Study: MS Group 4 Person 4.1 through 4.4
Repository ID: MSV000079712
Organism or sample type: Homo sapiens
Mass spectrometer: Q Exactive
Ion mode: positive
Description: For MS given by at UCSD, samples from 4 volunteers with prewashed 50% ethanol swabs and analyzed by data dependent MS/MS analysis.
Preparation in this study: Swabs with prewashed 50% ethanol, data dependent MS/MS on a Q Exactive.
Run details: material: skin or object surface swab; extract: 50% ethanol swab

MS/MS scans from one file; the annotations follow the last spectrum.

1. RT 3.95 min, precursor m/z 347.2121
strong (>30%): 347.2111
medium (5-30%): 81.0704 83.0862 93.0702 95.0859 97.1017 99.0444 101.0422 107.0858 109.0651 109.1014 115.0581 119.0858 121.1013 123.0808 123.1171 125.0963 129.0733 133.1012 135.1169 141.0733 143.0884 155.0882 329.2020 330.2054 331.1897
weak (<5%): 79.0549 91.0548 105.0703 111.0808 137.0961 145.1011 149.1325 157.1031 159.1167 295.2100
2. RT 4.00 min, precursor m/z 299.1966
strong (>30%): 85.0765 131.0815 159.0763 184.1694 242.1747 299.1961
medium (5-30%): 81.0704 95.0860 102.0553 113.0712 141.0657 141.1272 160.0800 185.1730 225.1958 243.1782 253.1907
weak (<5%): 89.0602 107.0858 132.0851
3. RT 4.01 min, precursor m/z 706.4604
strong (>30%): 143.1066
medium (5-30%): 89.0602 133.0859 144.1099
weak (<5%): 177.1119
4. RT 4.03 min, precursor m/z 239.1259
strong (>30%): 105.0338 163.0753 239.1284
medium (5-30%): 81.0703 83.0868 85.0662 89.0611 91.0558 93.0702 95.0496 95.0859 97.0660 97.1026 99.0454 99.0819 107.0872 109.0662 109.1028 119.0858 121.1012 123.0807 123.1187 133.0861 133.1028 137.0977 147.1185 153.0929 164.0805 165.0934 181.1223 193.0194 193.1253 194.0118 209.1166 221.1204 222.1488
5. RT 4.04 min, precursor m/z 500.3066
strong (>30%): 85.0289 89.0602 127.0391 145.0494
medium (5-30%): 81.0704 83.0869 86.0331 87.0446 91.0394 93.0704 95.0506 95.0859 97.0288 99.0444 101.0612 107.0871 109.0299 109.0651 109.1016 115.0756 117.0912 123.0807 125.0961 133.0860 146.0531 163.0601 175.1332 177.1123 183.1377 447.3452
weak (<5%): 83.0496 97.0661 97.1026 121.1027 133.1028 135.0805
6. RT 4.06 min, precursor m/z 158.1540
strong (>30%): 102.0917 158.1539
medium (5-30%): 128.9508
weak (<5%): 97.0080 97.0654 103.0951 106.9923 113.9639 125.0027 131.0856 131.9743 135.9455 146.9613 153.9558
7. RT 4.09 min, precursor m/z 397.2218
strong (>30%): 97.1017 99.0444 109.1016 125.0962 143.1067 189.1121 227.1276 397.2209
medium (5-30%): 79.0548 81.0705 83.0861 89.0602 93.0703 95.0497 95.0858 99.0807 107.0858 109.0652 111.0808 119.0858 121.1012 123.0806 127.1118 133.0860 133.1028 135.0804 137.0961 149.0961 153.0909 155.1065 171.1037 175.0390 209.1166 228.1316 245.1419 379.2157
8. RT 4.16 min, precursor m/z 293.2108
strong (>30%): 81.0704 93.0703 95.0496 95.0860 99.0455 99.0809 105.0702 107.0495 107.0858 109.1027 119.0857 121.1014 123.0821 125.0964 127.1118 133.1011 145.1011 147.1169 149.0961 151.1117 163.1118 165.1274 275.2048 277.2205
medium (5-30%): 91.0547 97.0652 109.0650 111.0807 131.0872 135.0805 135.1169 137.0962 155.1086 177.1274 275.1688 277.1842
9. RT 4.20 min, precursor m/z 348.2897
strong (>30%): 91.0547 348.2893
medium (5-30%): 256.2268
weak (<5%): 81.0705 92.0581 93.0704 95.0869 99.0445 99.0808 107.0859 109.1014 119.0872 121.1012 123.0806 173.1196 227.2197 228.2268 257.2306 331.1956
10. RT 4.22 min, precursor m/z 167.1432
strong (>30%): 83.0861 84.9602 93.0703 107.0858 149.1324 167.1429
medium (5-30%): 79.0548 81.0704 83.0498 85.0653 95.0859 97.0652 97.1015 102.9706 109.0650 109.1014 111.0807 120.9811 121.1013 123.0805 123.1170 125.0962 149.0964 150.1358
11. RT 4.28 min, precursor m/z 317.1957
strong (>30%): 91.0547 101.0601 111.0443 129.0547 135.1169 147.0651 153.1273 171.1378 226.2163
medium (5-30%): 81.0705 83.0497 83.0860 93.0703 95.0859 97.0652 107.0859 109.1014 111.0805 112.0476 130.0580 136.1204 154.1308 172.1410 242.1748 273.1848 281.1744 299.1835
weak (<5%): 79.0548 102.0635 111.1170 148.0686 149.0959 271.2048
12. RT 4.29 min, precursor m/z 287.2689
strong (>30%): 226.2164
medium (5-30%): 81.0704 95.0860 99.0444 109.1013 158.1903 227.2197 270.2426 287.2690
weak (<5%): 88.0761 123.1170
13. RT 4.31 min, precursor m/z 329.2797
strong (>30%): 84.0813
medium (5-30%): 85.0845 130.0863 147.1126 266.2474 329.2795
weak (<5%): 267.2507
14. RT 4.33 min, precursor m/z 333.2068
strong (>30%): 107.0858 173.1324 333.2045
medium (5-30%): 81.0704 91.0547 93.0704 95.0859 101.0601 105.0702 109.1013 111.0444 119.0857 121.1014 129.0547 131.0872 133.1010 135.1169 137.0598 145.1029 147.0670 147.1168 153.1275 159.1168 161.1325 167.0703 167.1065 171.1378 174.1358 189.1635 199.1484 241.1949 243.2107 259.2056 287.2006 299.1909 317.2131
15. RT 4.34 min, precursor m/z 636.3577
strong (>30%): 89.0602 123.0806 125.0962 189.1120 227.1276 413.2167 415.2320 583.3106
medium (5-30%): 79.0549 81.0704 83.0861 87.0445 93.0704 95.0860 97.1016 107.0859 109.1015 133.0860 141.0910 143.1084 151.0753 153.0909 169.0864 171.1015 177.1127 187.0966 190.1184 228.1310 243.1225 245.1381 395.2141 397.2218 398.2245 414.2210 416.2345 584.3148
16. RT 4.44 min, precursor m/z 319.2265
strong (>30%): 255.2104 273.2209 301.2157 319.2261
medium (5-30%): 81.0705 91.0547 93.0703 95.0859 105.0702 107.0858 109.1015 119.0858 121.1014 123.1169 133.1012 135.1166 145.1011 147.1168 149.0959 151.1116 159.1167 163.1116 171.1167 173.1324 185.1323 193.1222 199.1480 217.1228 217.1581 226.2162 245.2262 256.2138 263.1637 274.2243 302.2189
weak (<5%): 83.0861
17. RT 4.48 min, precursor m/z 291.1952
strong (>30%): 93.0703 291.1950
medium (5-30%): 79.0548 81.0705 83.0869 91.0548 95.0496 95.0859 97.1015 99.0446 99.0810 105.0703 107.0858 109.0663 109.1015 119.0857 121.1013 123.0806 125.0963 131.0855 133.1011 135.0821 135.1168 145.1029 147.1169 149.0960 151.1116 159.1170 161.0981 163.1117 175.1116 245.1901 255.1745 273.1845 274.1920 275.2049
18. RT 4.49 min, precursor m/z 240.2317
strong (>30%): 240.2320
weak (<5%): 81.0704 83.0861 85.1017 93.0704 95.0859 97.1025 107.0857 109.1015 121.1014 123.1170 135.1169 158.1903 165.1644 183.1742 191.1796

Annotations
1 (347.2121): Level 4: C23H26N2O | [M+H]+.
Assigned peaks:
79.0549 C6H7+
81.0704 C6H9+
83.0862 C6H11+
91.0548 C7H7+
93.0702 C7H9+
95.0859 C7H11+
97.1017 C7H13+
105.0703 C8H9+
107.0858 C8H11+
109.0651 C7H9O+
109.1014 C8H13+
111.0808 C7H11O+
119.0858 C9H11+
121.1013 C9H13+
123.0808 C8H11O+
123.1171 C9H15+
125.0963 C8H13O+
135.1169 C10H15+
137.0961 C9H13O+
145.1011 C11H13+
149.1325 C11H17+
159.1167 C12H15+
329.2020 C23H25N2+ loss of H2O
347.2111 C23H27N2O+ (precursor)
2 (299.1966): Ion C15H27N2O4+, likely [M+H]+ of C15H26N2O4; structure open.
Assigned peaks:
81.0704 C6H9+
85.0765 C4H9N2+
95.0860 C7H11+
102.0553 C4H8NO2+
107.0858 C8H11+
113.0712 C5H9N2O+
131.0815 C5H11N2O2+
141.0657 C6H9N2O2+
141.1272 C9H17O+
159.0763 C6H11N2O3+
184.1694 C11H22NO+
225.1958 C13H25N2O+ loss of C2H2O3
242.1747 C13H24NO3+ loss of C2H3NO
253.1907 C14H25N2O2+ loss of CH2O2
299.1961 C15H27N2O4+ (precursor)
3 (706.4604): Ion C32H68NO15+, likely [M+NH4]+ of C32H64O15; structure open.
Structure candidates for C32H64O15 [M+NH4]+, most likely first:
CCCCCC(=O)OCCOCCOCCOCCOCCOCCOCCOCCOCCOCCOCCOCCOCCO (in silico): 0.18
not listed: 0.82
Assigned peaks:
89.0602 C4H9O2+
143.1066 C8H15O2+
4 (239.1259): Ion C13H19O4+, likely [M+H]+ of C13H18O4; structure open. Class: Benzene and substituted derivatives.
Structure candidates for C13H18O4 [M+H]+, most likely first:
1-(2-hydroxypropoxy)propan-2-yl benzoate, CC(O)COCC(C)OC(=O)c1ccccc1: 0.10
not listed: 0.90
Assigned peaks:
81.0703 C6H9+
93.0702 C7H9+
95.0496 C6H7O+
95.0859 C7H11+
105.0338 C7H5O+
119.0858 C9H11+
121.1012 C9H13+
123.0807 C8H11O+
163.0753 C10H11O2+ loss of C3H8O2
181.1223 C11H17O2+ loss of C2H2O2
209.1166 C12H17O3+ loss of CH2O
239.1284 C13H19O4+ (precursor)
5 (500.3066): Ion C22H46NO11+, likely [M+NH4]+ of C22H42O11; structure open.
Assigned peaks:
81.0704 C6H9+
83.0496 C5H7O+
85.0289 C4H5O2+
87.0446 C4H7O2+
89.0602 C4H9O2+
91.0394 C3H7O3+
93.0704 C7H9+
95.0859 C7H11+
97.0288 C5H5O2+
99.0444 C5H7O2+
109.0651 C7H9O+
109.1016 C8H13+
115.0756 C6H11O2+
117.0912 C6H13O2+
123.0807 C8H11O+
125.0961 C8H13O+
127.0391 C6H7O3+
135.0805 C9H11O+
145.0494 C6H9O4+
163.0601 C6H11O5+
175.1332 C9H19O3+
183.1377 C11H19O2+
6 (158.1540): Ion C9H20NO+, likely [M+H]+ of C9H19NO; structure open.
Assigned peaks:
102.0917 C5H12NO+ loss of C4H8
158.1539 C9H20NO+ (precursor)
7 (397.2218): Composition C21H33O7+; not identified further. Another ion of the same compound would help confirm this.
Assigned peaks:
79.0548 C6H7+
81.0705 C6H9+
83.0861 C6H11+
89.0602 C4H9O2+
93.0703 C7H9+
95.0497 C6H7O+
95.0858 C7H11+
97.1017 C7H13+
99.0444 C5H7O2+
99.0807 C6H11O+
107.0858 C8H11+
109.0652 C7H9O+
109.1016 C8H13+
111.0808 C7H11O+
119.0858 C9H11+
121.1012 C9H13+
123.0806 C8H11O+
125.0962 C8H13O+
127.1118 C8H15O+
135.0804 C9H11O+
137.0961 C9H13O+
143.1067 C8H15O2+
149.0961 C10H13O+
153.0909 C9H13O2+
155.1065 C9H15O2+
175.0390 C10H7O3+
189.1121 C9H17O4+
209.1166 C12H17O3+
227.1276 C12H19O4+
397.2209 C21H33O7+ (precursor)
8 (293.2108): No confident match or formula.
9 (348.2897): Ion C22H38NO2+, likely [M]+ of C22H38NO2; structure open.
Structure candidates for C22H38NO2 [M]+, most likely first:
C[N+](C)(CCCCCCCCCCCCC(=O)O)Cc1ccccc1 (in silico): 0.19
not listed: 0.81
Assigned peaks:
81.0705 C6H9+
91.0547 C7H7+
93.0704 C7H9+
99.0445 C5H7O2+
99.0808 C6H11O+
107.0859 C8H11+
109.1014 C8H13+
121.1012 C9H13+
123.0806 C8H11O+
256.2268 C15H30NO2+ loss of C7H8
348.2893 C22H38NO2+ (precursor)
10 (167.1432): Composition C11H19O+; not identified further.
Assigned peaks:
79.0548 C6H7+ loss of C5H12O
81.0704 C6H9+ loss of C5H10O
83.0498 C5H7O+ loss of C6H12
83.0861 C6H11+ loss of C5H8O
85.0653 C5H9O+ loss of C6H10
93.0703 C7H9+ loss of C4H10O
95.0859 C7H11+ loss of C4H8O
97.0652 C6H9O+ loss of C5H10
97.1015 C7H13+ loss of C4H6O
107.0858 C8H11+ loss of C3H8O
109.0650 C7H9O+ loss of C4H10
109.1014 C8H13+ loss of C3H6O
111.0807 C7H11O+ loss of C4H8
121.1013 C9H13+ loss of C2H6O
123.0805 C8H11O+ loss of C3H8
123.1170 C9H15+ loss of C2H4O
125.0962 C8H13O+ loss of C3H6
149.1324 C11H17+ loss of H2O
167.1429 C11H19O+ (precursor)
11 (317.1957): Ion C16H29O6+, likely [M+H]+ of C16H28O6; structure open.
Assigned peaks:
79.0548 C6H7+
81.0705 C6H9+
83.0497 C5H7O+
83.0860 C6H11+
91.0547 C7H7+
93.0703 C7H9+
95.0859 C7H11+
97.0652 C6H9O+
101.0601 C5H9O2+
107.0859 C8H11+
109.1014 C8H13+
111.0443 C6H7O2+
111.0805 C7H11O+
111.1170 C8H15+
129.0547 C6H9O3+
135.1169 C10H15+
147.0651 C6H11O4+
149.0959 C10H13O+
153.1273 C10H17O+
171.1378 C10H19O2+
281.1744 C16H25O4+ loss of 2 H2O
12 (287.2689): Ion C16H35N2O2+, likely [M+H]+ of C16H34N2O2; structure open.
Structure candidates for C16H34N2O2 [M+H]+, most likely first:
N-[2-(2-hydroxyethylamino)ethyl]dodecanamide, CCCCCCCCCCCC(=O)NCCNCCO: 0.24
not listed: 0.76
Assigned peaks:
81.0704 C6H9+
88.0761 C4H10NO+
95.0860 C7H11+
99.0444 C5H7O2+
109.1013 C8H13+
123.1170 C9H15+
158.1903 C10H24N+
226.2164 C14H28NO+ loss of C2H7NO
270.2426 C16H32NO2+ loss of NH3
287.2690 C16H35N2O2+ (precursor)
13 (329.2797): Neutral formula C18H36N2O3 ([M+H]+); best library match Lauroyl Lysine, SMILES CCCCCCCCCCCC(=O)NCCCCC(N)C(=O)O. The isomer Lys-C12:0 fits about as well. Compound class: Carboxylic acids and derivatives.
Assigned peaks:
84.0813 C5H10N+
130.0863 C6H12NO2+
147.1126 C6H15N2O2+
266.2474 C17H32NO+ loss of CH5NO2
329.2795 C18H37N2O3+ (precursor)
14 (333.2068): Composition C20H29O4+; not identified further. Class: Prenol lipids.
Assigned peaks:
81.0704 C6H9+
91.0547 C7H7+
93.0704 C7H9+
95.0859 C7H11+
101.0601 C5H9O2+
105.0702 C8H9+
107.0858 C8H11+
109.1013 C8H13+
111.0444 C6H7O2+
119.0857 C9H11+
121.1014 C9H13+
129.0547 C6H9O3+
135.1169 C10H15+
137.0598 C8H9O2+
147.1168 C11H15+
153.1275 C10H17O+
159.1168 C12H15+
161.1325 C12H17+
167.0703 C9H11O3+
167.1065 C10H15O2+
171.1378 C10H19O2+
173.1324 C13H17+
189.1635 C14H21+
199.1484 C15H19+
241.1949 C18H25+ loss of C2H4O4
243.2107 C18H27+ loss of C2H2O4
259.2056 C18H27O+ loss of C2H2O3
287.2006 C19H27O2+ loss of CH2O2
333.2045 C20H29O4+ (precursor)
15 (636.3577): Ion C30H54NO13+, likely [M+NH4]+ of C30H50O13; structure open.
Assigned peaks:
79.0549 C6H7+
81.0704 C6H9+
83.0861 C6H11+
87.0445 C4H7O2+
89.0602 C4H9O2+
93.0704 C7H9+
95.0860 C7H11+
97.1016 C7H13+
107.0859 C8H11+
109.1015 C8H13+
123.0806 C8H11O+
125.0962 C8H13O+
141.0910 C8H13O2+
151.0753 C9H11O2+
153.0909 C9H13O2+
169.0864 C9H13O3+
171.1015 C9H15O3+
187.0966 C9H15O4+
189.1120 C9H17O4+
227.1276 C12H19O4+
243.1225 C12H19O5+
245.1381 C12H21O5+
397.2218 C21H33O7+
413.2167 C21H33O8+
415.2320 C21H35O8+
583.3106 C30H47O11+ loss of 2 H2O + NH3
16 (319.2265): Composition C20H31O3+; not identified further. Class: Prenol lipids.
Assigned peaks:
81.0705 C6H9+
83.0861 C6H11+
91.0547 C7H7+
93.0703 C7H9+
95.0859 C7H11+
105.0702 C8H9+
107.0858 C8H11+
109.1015 C8H13+
119.0858 C9H11+
121.1014 C9H13+
123.1169 C9H15+
135.1166 C10H15+
145.1011 C11H13+
147.1168 C11H15+
149.0959 C10H13O+
151.1116 C10H15O+
159.1167 C12H15+
163.1116 C11H15O+
171.1167 C13H15+
173.1324 C13H17+
185.1323 C14H17+
193.1222 C12H17O2+
199.1480 C15H19+
217.1228 C14H17O2+
217.1581 C15H21O+
245.2262 C18H29+ loss of C2H2O3
255.2104 C19H27+ loss of CH2O2 + H2O
263.1637 C16H23O3+ loss of C4H8
273.2209 C19H29O+ loss of CH2O2
301.2157 C20H29O2+ loss of H2O
319.2261 C20H31O3+ (precursor)
17 (291.1952): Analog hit: FA 18:4 | [M+H]+ | delta +13.9793 | +O -H2. Likely C18H26O3, observed as [M+H]+. Treat the relationship as a lead only.
Assigned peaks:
79.0548 C6H7+
81.0705 C6H9+
91.0548 C7H7+
93.0703 C7H9+
95.0496 C6H7O+
95.0859 C7H11+
99.0810 C6H11O+
105.0703 C8H9+
107.0858 C8H11+
109.1015 C8H13+
119.0857 C9H11+
121.1013 C9H13+
123.0806 C8H11O+
125.0963 C8H13O+
135.1168 C10H15+
147.1169 C11H15+
149.0960 C10H13O+
151.1116 C10H15O+
159.1170 C12H15+
163.1117 C11H15O+
175.1116 C12H15O+
245.1901 C17H25O+ loss of CH2O2
255.1745 C18H23O+ loss of 2 H2O
273.1845 C18H25O2+ loss of H2O
291.1950 C18H27O3+ (precursor)
18 (240.2317): Composition C15H30NO+; not identified further.
Assigned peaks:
81.0704 C6H9+
83.0861 C6H11+
85.1017 C6H13+
93.0704 C7H9+
95.0859 C7H11+
107.0857 C8H11+
109.1015 C8H13+
121.1014 C9H13+
123.1170 C9H15+
158.1903 C10H24N+ loss of C5H6O
165.1644 C12H21+ loss of C3H9NO
183.1742 C12H23O+ loss of C3H7N
191.1796 C14H23+ loss of CH7NO
240.2320 C15H30NO+ (precursor)
